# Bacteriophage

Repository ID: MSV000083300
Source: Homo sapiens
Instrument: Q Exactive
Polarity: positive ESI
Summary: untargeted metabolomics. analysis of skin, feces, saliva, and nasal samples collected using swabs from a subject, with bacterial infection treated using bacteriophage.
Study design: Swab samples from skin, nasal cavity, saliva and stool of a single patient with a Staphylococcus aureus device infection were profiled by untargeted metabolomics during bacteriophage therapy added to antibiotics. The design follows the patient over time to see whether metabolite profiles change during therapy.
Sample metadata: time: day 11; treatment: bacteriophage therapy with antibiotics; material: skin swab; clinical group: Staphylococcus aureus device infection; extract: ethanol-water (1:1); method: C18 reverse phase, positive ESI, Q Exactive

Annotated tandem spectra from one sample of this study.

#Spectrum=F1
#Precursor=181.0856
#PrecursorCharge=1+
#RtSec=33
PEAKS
181.0860 / 695 C10H13O3+ precursor
171.0649 / 215
163.0751 / 745 C10H11O2+ (loss of H2O)
163.0391 / 139
153.0543 / 94 C8H9O3+ (loss of C2H4)
151.0756 / 161 C9H11O2+ (loss of CH2O)
149.0594 / 105 C9H9O2+ (loss of CH4O)
139.0752 / 369 C8H11O2+ (loss of C2H2O)
138.0661 / 462
137.0820 / 260
137.0596 / 551 C8H9O2+ (loss of C2H4O)
135.0803 / 1000 C9H11O+ (loss of CH2O2)
135.0444 / 253 C8H7O2+ (loss of C2H6O)
125.0599 / 102 C7H9O2+ (loss of C3H4O)
123.0441 / 174 C7H7O2+ (loss of C3H6O)
121.0647 / 456 C8H9O+ (loss of C2H4O2)
119.0490 / 131 C8H7O+ (loss of C2H6O2)
117.0697 / 85 C9H9+ (loss of CH2O2 + H2O)
111.0803 / 217 C7H11O+ (loss of C3H2O2)
111.0439 / 129 C6H7O2+ (loss of C4H6O)
110.0712 / 124
109.0648 / 91 C7H9O+ (loss of C3H4O2)
107.0854 / 219 C8H11+ (loss of C2H2O3)
107.0490 / 186 C7H7O+ (loss of C3H6O2)
99.0440 / 371 C5H7O2+ (loss of C5H6O)
97.0648 / 105 C6H9O+ (loss of C4H4O2)
95.0491 / 271 C6H7O+ (loss of C4H6O2)
93.0699 / 260 C7H9+ (loss of C3H4O3)
93.0332 / 80 C6H5O+ (loss of C4H8O2)
91.0542 / 106 C7H7+ (loss of C3H6O3)
85.0284 / 113 C4H5O2+ (loss of C6H8O)
79.0543 / 132 C6H7+
71.0494 / 95 C4H7O+
69.0337 / 89 C4H5O+
67.0545 / 79 C5H7+
65.0390 / 85 C5H5+
END
Composition C10H13O3+; not identified further. Confidence 1.00.

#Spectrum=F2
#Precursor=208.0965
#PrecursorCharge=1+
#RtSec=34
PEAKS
208.0969 / 724 C11H14NO3+ precursor
190.0860 / 106 C11H12NO2+ (loss of H2O)
184.9677 / 86
180.1014 / 56 C10H14NO2+ (loss of CO)
180.0654 / 76 C9H10NO3+ (loss of C2H4)
162.0912 / 1000 C10H12NO+ (loss of CH2O2)
149.0601 / 244 C9H9O2+ (loss of C2H5NO)
146.0598 / 59 C9H8NO+ (loss of C2H6O2)
144.0806 / 180 C10H10N+ (loss of CH2O2 + H2O)
143.9959 / 59
134.0967 / 365 C9H12N+ (loss of C2H2O3)
122.0964 / 204 C8H12N+ (loss of C3H2O3)
122.0601 / 96 C7H8NO+ (loss of C4H6O2)
120.0809 / 67 C8H10N+ (loss of C3H4O3)
107.0489 / 65 C7H7O+
105.0699 / 203 C8H9+
87.0440 / 161 C4H7O2+
72.8945 / 44
END
Composition C11H14NO3+; not identified further. Class: Carboxylic acids and derivatives. Confidence 1.00.

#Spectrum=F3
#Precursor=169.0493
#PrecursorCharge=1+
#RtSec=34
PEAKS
169.0493 / 1000 C8H9O4+ precursor
154.0262 / 56
151.0753 / 256
151.0388 / 366 C8H7O3+ (loss of H2O)
141.0908 / 563
141.0546 / 613 C7H9O3+ (loss of CO)
137.0230 / 61 C7H5O3+ (loss of CH4O)
133.0645 / 49
133.0283 / 90 C8H5O2+ (loss of 2 H2O)
127.0751 / 125
127.0387 / 80 C6H7O3+ (loss of C2H2O)
126.0304 / 140 C6H6O3+•
125.0593 / 141 C7H9O2+ (loss of CO2)
125.0228 / 57 C6H5O3+ (loss of C2H4O)
123.0804 / 551
123.0438 / 303 C7H7O2+ (loss of CH2O2)
111.0802 / 52
111.0439 / 318 C6H7O2+ (loss of C2H2O2)
109.0647 / 534
109.0284 / 291 C6H5O2+ (loss of C2H4O2)
105.0698 / 141
99.0802 / 195
99.0442 / 197 C5H7O2+ (loss of C3H2O2)
99.0075 / 48 C4H3O3+ (loss of C4H6O)
97.0646 / 187 C6H9O+ (loss of C2O3)
95.0854 / 281
95.0494 / 181 C6H7O+ (loss of C2H2O3)
85.0286 / 174 C4H5O2+ (loss of C4H4O2)
83.0493 / 260 C5H7O+ (loss of C3H2O3)
81.0700 / 252 C6H9+ (loss of C2O4)
81.0336 / 130 C5H5O+ (loss of C3H4O3)
79.0543 / 80 C6H7+ (loss of C2H2O4)
71.0497 / 59 C4H7O+ (loss of C4H2O3)
69.0340 / 51 C4H5O+
67.0545 / 73 C5H7+
56.9651 / 135
END
Ion C8H9O4+, likely [M+H]+ of C8H8O4; structure open. Confidence 0.94.
